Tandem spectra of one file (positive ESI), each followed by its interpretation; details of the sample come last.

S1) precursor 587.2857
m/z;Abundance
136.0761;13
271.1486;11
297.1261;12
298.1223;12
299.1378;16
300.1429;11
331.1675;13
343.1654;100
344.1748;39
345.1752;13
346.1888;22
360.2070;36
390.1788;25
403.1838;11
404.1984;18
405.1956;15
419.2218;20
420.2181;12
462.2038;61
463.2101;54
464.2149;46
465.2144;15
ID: Likely formula C33H38N4O6 ([M+H]+, ion C33H39N4O6+). Likely class: Tetrapyrroles and derivatives. Confidence 0.93. It comes off at 5.7 min.
Candidates for C33H38N4O6 [M+H]+, with the chance of each: C=CC1=C(C)C(Cc2[nH]c(C=c3[nH]c(=CC4=NC(=O)C(C)C4=CC)c(C)c3CCC(=O)O)c(CCC(=O)O)c2C)NC1=O 30%; other 70%
Peak assignments: 464.2149: C26H30N3O5+; 463.2101: C28H31O6+; 462.2038: C31H28NO3+; 420.2181: C29H28N2O+•; 405.1956: C28H25N2O+; 404.1984: C29H26NO+; 403.1838: C21H27N2O6+; 390.1788: C23H24N3O3+; 346.1888: C22H24N3O+; 344.1748: C22H22N3O+; 343.1654: C19H23N2O4+; 331.1675: C23H23O2+; 300.1429: C14H22NO6+; 299.1378: C17H19N2O3+; 298.1223: C21H16NO+; 297.1261: C22H17O+; 136.0761: C8H10NO+

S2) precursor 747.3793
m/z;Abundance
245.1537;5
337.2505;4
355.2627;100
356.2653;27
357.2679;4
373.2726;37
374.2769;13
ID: The ion is C36H59O16+. Confidence 1.00. It comes off at 6.0 min.
Peak assignments: 373.2726: C24H37O3+; 355.2627: C24H35O2+; 337.2505: C24H33O+; 245.1537: C16H21O2+

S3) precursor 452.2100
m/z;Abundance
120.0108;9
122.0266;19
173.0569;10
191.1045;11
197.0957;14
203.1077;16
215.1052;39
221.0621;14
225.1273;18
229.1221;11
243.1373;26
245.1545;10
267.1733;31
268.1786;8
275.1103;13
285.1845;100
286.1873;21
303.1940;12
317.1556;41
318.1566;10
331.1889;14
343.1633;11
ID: Likely formula C23H33NO6S ([M+H]+, ion C23H34NO6S+). Likely class: Prenol lipids. Confidence 0.91. It comes off at 5.7 min.
Peak assignments: 331.1889: C20H27O4+; 317.1556: C19H25O2S+; 303.1940: C19H27O3+; 285.1845: C19H25O2+; 267.1733: C19H23O+; 243.1373: C16H19O2+; 229.1221: C15H17O2+; 225.1273: C16H17O+; 221.0621: C12H13O2S+; 215.1052: C14H15O2+; 197.0957: C14H13O+; 122.0266: C3H8NO2S+; 120.0108: C3H6NO2S+

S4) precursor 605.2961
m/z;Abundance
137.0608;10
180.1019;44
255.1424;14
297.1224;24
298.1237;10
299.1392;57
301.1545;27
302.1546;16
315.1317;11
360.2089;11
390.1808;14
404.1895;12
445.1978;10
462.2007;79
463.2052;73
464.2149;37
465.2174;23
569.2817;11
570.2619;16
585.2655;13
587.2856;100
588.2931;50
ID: Likely formula C33H40N4O7 ([M+H]+, ion C33H41N4O7+). Confidence 0.90. It comes off at 5.8 min.
Candidates for C33H40N4O7 [M+H]+, with the chance of each: Phycoviolobilin, CCC1=C(C)C(=CC2=NC(=Cc3[nH]c(CC4NC(=O)C(C)=C4C(C)O)c(C)c3CCC(=O)O)C(CCC(=O)O)=C2C)NC1=O 13%; other 87%
Peak assignments: 588.2931: C33H40N4O6+•; 587.2856: C33H39N4O6+ (loss of H2O); 465.2174: C30H29N2O3+; 464.2149: C26H30N3O5+; 462.2007: C26H28N3O5+; 445.1978: C28H29O5+; 315.1317: C17H19N2O4+; 301.1545: C17H21N2O3+; 299.1392: C17H19N2O3+; 297.1224: C17H17N2O3+; 255.1424: C10H23O7+; 180.1019: C10H14NO2+

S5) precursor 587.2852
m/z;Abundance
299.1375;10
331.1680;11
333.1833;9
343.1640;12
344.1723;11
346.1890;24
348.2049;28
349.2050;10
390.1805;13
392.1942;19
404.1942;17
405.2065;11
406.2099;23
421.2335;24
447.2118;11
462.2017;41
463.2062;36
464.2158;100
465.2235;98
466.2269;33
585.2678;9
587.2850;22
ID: Likely formula C33H38N4O6 ([M+H]+, ion C33H39N4O6+). Confidence 0.98. It comes off at 6.1 min.
Candidates for C33H38N4O6 [M+H]+, with the chance of each: C=CC1=C(C)C(Cc2[nH]c(C=c3[nH]c(=CC4=NC(=O)C(C)C4=CC)c(C)c3CCC(=O)O)c(CCC(=O)O)c2C)NC1=O 22%; other 78%
Peak assignments: 587.2850: C33H39N4O6+ precursor; 464.2158: C26H30N3O5+; 463.2062: C26H29N3O5+•; 447.2118: C26H29N3O4+•; 406.2099: C24H28N3O3+; 405.2065: C27H25N4+; 404.1942: C24H26N3O3+; 392.1942: C23H26N3O3+; 390.1805: C23H24N3O3+; 349.2050: C14H29N4O6+; 348.2049: C22H26N3O+; 346.1890: C22H24N3O+; 344.1723: C19H24N2O4+•; 343.1640: C19H23N2O4+; 333.1833: C23H25O2+; 331.1680: C23H23O2+; 299.1375: C17H19N2O3+

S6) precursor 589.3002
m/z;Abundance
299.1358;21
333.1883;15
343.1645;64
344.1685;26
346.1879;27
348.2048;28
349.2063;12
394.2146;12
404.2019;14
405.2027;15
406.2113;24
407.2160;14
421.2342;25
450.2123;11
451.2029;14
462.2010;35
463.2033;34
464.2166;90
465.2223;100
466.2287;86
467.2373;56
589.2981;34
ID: Likely formula C33H40N4O6 ([M+H]+, ion C33H41N4O6+). Likely class: Tetrapyrroles and derivatives. Confidence 0.94. It comes off at 6.1 min.
Candidates for C33H40N4O6 [M+H]+, with the chance of each: C=CC1=C(C)C(CC2=NC(=Cc3[nH]c(CC4NC(=O)C(C)=C4CC)c(C)c3CCC(=O)O)C(CCC(=O)O)=C2C)NC1=O 48%; other 52%
Peak assignments: 589.2981: C33H41N4O6+ precursor; 467.2373: C26H33N3O5+•; 465.2223: C26H31N3O5+•; 464.2166: C26H30N3O5+; 462.2010: C26H28N3O5+; 450.2123: C26H30N2O5+•; 421.2342: C27H33O4+; 407.2160: C21H31N2O6+; 406.2113: C24H28N3O3+; 404.2019: C20H28N4O5+•; 394.2146: C28H28NO+; 348.2048: C22H26N3O+; 346.1879: C19H26N2O4+•; 343.1645: C19H23N2O4+; 299.1358: C14H21NO6+•

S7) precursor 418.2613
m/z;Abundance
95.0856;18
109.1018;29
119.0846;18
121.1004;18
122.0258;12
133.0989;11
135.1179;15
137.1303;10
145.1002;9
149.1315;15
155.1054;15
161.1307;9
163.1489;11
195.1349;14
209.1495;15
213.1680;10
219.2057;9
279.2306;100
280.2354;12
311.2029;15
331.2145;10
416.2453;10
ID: The ion is C21H40NO5S+. Confidence 0.92. It comes off at 6.3 min.
Peak assignments: 311.2029: C18H31O2S+; 279.2306: C18H31O2+; 155.1054: C9H15O2+; 149.1315: C11H17+; 145.1002: C11H13+; 121.1004: C9H13+; 119.0846: C9H11+; 95.0856: C7H11+

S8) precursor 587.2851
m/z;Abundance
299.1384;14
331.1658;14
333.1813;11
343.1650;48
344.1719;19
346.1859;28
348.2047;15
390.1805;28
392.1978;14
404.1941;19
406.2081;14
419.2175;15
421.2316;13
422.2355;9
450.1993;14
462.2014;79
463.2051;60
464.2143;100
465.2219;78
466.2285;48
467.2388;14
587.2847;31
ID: Likely formula C33H38N4O6 ([M+H]+, ion C33H39N4O6+). Confidence 0.94. It comes off at 6.0 min.
Candidates for C33H38N4O6 [M+H]+, with the chance of each: C=CC1=C(C)C(Cc2[nH]c(C=c3[nH]c(=CC4=NC(=O)C(C)C4=CC)c(C)c3CCC(=O)O)c(CCC(=O)O)c2C)NC1=O 30%; other 70%
Peak assignments: 587.2847: C33H39N4O6+ precursor; 465.2219: C26H31N3O5+•; 464.2143: C26H30N3O5+; 462.2014: C26H28N3O5+; 450.1993: C25H28N3O5+; 421.2316: C22H33N2O6+; 419.2175: C22H31N2O6+; 406.2081: C21H30N2O6+•; 404.1941: C24H26N3O3+; 390.1805: C23H24N3O3+; 348.2047: C22H26N3O+; 346.1859: C19H26N2O4+•; 344.1719: C19H24N2O4+•; 343.1650: C19H23N2O4+; 333.1813: C21H23N3O+•; 331.1658: C21H21N3O+•; 299.1384: C17H19N2O3+

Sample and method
Organisms in the study include: Homo sapiens, Rattus norvegicus
MS platform: maXis
Preparation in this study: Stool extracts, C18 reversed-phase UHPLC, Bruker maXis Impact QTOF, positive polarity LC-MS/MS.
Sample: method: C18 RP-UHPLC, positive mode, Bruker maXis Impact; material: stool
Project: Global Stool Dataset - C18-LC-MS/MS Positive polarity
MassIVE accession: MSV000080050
